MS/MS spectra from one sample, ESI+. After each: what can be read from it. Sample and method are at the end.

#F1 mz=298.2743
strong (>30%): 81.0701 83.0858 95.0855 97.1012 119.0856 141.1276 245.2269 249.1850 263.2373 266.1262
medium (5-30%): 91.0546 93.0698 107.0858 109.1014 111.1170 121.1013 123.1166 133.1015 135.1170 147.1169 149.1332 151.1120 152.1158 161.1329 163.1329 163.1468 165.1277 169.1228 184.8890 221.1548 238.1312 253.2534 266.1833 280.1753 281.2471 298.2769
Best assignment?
Ion formula C18H36NO2+; adduct and structure open. Retention 10.5 min.

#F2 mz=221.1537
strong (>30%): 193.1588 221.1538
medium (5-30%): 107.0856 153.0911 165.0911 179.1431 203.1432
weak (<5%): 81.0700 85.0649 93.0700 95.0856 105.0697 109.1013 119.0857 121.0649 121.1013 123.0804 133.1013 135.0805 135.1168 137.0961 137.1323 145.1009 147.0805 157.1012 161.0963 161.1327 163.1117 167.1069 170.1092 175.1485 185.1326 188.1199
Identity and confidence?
Main product ions: 193.1588 C13H21O+, 165.0911 C10H13O2+, 153.0911 C9H13O2+. Ion formula C14H21O2+; adduct and structure open. Retention 10.6 min.

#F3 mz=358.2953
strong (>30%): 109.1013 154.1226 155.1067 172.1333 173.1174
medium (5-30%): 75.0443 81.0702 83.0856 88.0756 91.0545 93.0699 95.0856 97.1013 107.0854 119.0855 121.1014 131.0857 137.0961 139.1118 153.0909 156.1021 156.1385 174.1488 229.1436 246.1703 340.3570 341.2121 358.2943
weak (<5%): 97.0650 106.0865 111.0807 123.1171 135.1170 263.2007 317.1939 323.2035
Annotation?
Peaks explained: 173.1174 C9H17O3+, 172.1333 C9H18NO2+. Ion formula C20H40NO4+; adduct and structure open. Retention 10.6 min.

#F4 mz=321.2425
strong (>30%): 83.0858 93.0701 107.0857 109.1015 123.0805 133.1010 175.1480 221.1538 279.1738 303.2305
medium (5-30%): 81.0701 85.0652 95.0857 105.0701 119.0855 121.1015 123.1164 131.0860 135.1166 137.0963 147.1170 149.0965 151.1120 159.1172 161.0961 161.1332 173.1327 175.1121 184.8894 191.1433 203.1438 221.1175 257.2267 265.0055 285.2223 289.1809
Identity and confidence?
Assigned ions: 221.1538 C14H21O2+, 133.1010 C10H13+, 123.0805 C8H11O+, 109.1015 C8H13+, 107.0857 C8H11+, 83.0858 C6H11+. Ion formula C20H33O3+; adduct and structure open. Retention 10.6 min.

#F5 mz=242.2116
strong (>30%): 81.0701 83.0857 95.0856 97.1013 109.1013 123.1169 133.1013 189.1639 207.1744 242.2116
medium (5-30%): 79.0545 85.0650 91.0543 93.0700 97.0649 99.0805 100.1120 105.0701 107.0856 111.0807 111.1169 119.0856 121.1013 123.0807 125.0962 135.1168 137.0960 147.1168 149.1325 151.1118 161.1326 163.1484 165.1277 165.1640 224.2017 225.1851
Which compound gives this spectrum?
Assigned ions: 189.1639 C14H21+, 95.0856 C7H11+. Ion formula C14H28NO2+; adduct and structure open. Retention 10.6 min.

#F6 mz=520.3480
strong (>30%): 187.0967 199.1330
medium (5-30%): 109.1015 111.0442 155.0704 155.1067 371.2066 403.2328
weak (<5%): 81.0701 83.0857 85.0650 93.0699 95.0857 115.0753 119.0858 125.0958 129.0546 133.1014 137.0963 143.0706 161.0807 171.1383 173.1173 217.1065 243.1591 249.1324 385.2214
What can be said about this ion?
C26H50NO9+; most likely C26H46O9 as [M+NH4]+. No structure assigned. Retention 10.6 min.

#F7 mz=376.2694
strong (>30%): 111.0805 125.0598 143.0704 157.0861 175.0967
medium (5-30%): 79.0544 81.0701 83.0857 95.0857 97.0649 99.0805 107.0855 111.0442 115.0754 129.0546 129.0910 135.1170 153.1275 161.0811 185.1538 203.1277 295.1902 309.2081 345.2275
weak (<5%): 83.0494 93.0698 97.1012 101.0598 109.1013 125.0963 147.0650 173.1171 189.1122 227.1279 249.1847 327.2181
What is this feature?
C19H38NO6+; most likely C19H34O6 as [M+NH4]+. No structure assigned. Likely class: Fatty Acyls. Retention 10.6 min.

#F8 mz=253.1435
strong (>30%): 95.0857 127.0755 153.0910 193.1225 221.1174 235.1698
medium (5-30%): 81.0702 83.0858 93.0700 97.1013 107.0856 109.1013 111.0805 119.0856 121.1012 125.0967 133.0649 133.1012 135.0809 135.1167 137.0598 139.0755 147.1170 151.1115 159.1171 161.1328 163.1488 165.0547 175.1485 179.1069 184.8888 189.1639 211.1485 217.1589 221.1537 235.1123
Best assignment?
Peaks explained: 221.1174 C13H17O3+, 193.1225 C12H17O2+, 153.0910 C9H13O2+, 127.0755 C7H11O2+, 107.0856 C8H11+, 95.0857 C7H11+. Ion formula C14H21O4+; adduct and structure open. Retention 10.6 min.

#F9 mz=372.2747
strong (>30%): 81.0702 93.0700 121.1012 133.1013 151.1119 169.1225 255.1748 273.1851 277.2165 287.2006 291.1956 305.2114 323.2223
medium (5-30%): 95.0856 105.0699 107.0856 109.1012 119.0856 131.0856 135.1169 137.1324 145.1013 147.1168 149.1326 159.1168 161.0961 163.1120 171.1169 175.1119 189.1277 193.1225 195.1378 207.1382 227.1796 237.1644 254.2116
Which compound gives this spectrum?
C20H38NO5+; most likely C20H34O5 as [M+NH4]+. No structure assigned. Retention 10.6 min.

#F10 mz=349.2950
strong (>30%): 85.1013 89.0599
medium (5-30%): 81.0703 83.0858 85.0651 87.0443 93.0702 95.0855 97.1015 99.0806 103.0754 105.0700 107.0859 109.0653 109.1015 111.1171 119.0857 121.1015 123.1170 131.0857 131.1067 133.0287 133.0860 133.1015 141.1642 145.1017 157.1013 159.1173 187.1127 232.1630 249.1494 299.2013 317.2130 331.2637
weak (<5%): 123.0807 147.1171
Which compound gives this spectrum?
Assigned ions: 85.1013 C6H13+, 83.0858 C6H11+. C19H41O5+; most likely C19H40O5 as [M+H]+. No structure assigned. Likely class: Organooxygen compounds. Retention 10.7 min.
Ranked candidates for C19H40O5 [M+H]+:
2-[2-[2-(2-undecoxyethoxy)ethoxy]ethoxy]ethanol, CCCCCCCCCCCOCCOCCOCCOCCO, p=11%
not listed, p=89%

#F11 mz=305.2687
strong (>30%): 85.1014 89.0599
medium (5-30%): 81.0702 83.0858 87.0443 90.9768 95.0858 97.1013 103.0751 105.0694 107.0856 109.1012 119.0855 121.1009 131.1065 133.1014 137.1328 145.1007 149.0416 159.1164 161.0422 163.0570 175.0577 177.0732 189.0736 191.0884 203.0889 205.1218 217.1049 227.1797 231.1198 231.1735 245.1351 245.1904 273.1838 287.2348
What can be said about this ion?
C17H37O4+; most likely C17H36O4 as [M+H]+. No structure assigned. Likely class: Organooxygen compounds. Retention 10.7 min.

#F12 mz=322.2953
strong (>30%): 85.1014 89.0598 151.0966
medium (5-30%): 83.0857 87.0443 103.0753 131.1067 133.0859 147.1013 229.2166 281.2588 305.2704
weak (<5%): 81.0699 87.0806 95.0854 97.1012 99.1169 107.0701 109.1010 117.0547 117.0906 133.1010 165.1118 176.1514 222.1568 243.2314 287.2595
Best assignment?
Fragment formulas: 229.2166 C14H29O2+, 151.0966 C6H15O4+, 131.1067 C7H15O2+, 103.0753 C5H11O2+, 85.1014 C6H13+, 83.0857 C6H11+. C17H40NO4+; most likely C17H36O4 as [M+NH4]+. No structure assigned. Likely class: Organooxygen compounds. Retention 10.7 min.
Ranked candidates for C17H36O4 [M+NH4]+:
CCCCCCCCCCOCCOCCOCC(C)O (in silico), p=16%
not listed, p=84%

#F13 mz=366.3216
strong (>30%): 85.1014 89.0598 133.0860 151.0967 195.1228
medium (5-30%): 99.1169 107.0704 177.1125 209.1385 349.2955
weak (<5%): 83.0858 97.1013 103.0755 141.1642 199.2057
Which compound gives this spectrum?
C19H44NO5+; most likely C19H40O5 as [M+NH4]+. No structure assigned. Likely class: Organooxygen compounds. Retention 10.7 min.
Ranked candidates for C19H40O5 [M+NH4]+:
2-[2-[2-(2-undecoxyethoxy)ethoxy]ethoxy]ethanol, CCCCCCCCCCCOCCOCCOCCOCCO, p=49%
not listed, p=51%

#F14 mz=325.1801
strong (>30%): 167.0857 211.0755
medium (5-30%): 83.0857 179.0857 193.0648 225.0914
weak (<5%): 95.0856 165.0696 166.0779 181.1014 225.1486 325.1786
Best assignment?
Ion formula C21H25O3+; adduct and structure open. Retention 10.7 min.

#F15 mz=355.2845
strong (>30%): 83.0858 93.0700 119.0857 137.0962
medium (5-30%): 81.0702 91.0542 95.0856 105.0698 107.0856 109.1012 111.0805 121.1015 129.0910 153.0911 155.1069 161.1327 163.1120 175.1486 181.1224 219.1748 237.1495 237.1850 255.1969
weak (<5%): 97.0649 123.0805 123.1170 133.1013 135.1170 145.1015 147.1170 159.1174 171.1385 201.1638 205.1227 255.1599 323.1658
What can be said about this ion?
Ion formula C21H39O4+; adduct and structure open. Retention 10.8 min.

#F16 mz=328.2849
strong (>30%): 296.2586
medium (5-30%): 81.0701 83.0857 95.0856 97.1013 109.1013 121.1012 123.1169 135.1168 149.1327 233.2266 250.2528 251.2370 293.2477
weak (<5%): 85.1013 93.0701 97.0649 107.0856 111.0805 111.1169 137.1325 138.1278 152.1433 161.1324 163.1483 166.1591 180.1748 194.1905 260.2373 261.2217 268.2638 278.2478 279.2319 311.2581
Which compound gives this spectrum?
Ion formula C19H38NO3+; adduct and structure open. Retention 10.8 min.

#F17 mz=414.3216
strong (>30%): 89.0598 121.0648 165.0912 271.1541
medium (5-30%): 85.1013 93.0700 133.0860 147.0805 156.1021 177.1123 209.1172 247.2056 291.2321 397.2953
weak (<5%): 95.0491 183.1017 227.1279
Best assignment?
Assigned ions: 271.1541 C14H23O5+, 165.0912 C10H13O2+, 121.0648 C8H9O+. Ion formula C23H44NO5+; adduct and structure open. Retention 10.8 min.

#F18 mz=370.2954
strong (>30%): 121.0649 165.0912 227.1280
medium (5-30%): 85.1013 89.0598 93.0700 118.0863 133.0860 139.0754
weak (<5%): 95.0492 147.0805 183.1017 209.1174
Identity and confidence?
Ion formula C21H40NO4+; adduct and structure open. Likely class: Phenol ethers. Retention 10.8 min.

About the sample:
Source given for the study: environmental samples
MS platform: Q Exactive
Material: reef water dissolved organic matter
Setting: coral reef
Title: Moorea2021 Diel PearlJam Recharge
Repository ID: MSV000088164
